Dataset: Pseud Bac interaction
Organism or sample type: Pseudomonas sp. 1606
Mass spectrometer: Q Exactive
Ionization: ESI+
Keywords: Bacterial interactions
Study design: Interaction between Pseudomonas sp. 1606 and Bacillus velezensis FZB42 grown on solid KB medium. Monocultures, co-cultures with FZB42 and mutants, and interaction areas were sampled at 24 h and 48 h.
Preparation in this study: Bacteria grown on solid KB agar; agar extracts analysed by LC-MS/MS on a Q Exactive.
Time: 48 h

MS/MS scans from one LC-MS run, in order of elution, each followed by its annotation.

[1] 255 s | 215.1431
- over 25%: 117.0699 [C9H9+ loss of C6H10O], 129.0699 [C10H9+ loss of C5H10O], 131.0855 [C10H11+ loss of C5H8O], 141.0696 [C11H9+ loss of C4H10O], 145.1014 [C11H13+ loss of C4H6O], 155.0855 [C12H11+ loss of C3H8O], 157.1012 [C12H13+ loss of C3H6O], 171.1165 [C13H15+ loss of C2H4O], 197.1323 [C15H17+ loss of H2O], 215.1431 [C15H19O+ (precursor)]
Which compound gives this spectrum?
The ion is C15H19O+. (p = 1.00)

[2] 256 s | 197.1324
- over 25%: 141.0698 [C11H9+ loss of C4H8], 155.0857 [C12H11+ loss of C3H6], 197.1324 [C15H17+ (precursor)]
- up to 25%: 81.0701, 113.9635, 117.0698 [C9H9+ loss of C6H8], 129.0697 [C10H9+ loss of C5H8], 169.1014 [C13H13+ loss of C2H4]
Identity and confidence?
The ion is C15H17+. (p = 1.00)

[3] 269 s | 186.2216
- over 25%: 186.2216 [C12H28N+ (precursor)]
- up to 25%: 84.9598, 85.1013 [C6H13+], 86.1212, 115.9546, 133.9649
Which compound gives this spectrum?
The ion is C12H28N+. Class: Organonitrogen compounds. (p = 0.99)

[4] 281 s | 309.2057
- over 25%: 165.0911 [C10H13O2+], 263.2006 [C17H27O2+ loss of CH2O2]
- up to 25%: 97.0649 [C6H9O+], 123.0441 [C7H7O2+], 151.1120 [C10H15O+], 167.1070 [C10H15O2+], 179.1070 [C11H15O2+], 235.2051 [C16H27O+ loss of C2H2O3], 291.1955 [C18H27O3+ loss of H2O], 309.2062 [C18H29O4+ (precursor)]
Best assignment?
Best ion formula, uncertain: C18H29O4+. (p = 0.88)

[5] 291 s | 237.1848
- over 25%: 153.0912 [C9H13O2+ loss of C6H12], 237.1850 [C15H25O2+ (precursor)]
- up to 25%: 81.0702 [C6H9+], 85.1013 [C6H13+], 107.0854 [C8H11+], 135.1169 [C10H15+], 149.9616, 163.1119 [C11H15O+ loss of C4H10O], 172.9774, 219.1741 [C15H23O+ loss of H2O]
Annotation?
The ion is C15H25O2+. (p = 1.00)

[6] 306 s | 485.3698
- over 25%: 86.0965 [C5H12N+], 158.1177 [C8H16NO2+], 203.1392 [C9H19N2O3+], 238.2168 [C15H28NO+], 266.2114 [C16H28NO2+], 284.2221 [C16H30NO3+], 327.2633 [C18H35N2O3+], 440.3486 [C24H46N3O4+ loss of CH3NO]
- up to 25%: 397.3062 [C22H41N2O4+ loss of C3H8N2O], 468.3455
What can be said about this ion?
The ion is C25H49N4O5+. Class: Peptidomimetics. (p = 1.00)

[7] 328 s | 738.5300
- over 25%: 549.4880 [C35H65O4+]
- up to 25%: 81.0703 [C6H9+], 83.0860 [C6H11+], 85.1016, 95.0855 [C7H11+], 97.1016 [C7H13+], 109.1016, 121.1010, 123.1172, 237.2225
Best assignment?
[M+NH4]+ of PG 32:1, C38H73O10P (rule-based lipid annotation).

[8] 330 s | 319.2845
- over 25%: 89.0599
- up to 25%: 85.1013 [C6H13+], 95.1295, 133.0861, 151.0968 [C6H15O4+], 240.7647
Identity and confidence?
The ion is C18H39O4+. Class: Organooxygen compounds. (p = 1.00)

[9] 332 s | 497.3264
- over 25%: 143.0856 [C11H11+], 209.1328 [C16H17+], 227.1434 [C16H19O+], 245.1540 [C16H21O2+]
- up to 25%: 117.0702, 131.0856 [C10H11+], 145.1013 [C11H13+], 185.1326, 227.1232, 253.1796 [C15H25O3+]
Annotation?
Precursor ion composition C31H45O5+; no structure assigned.
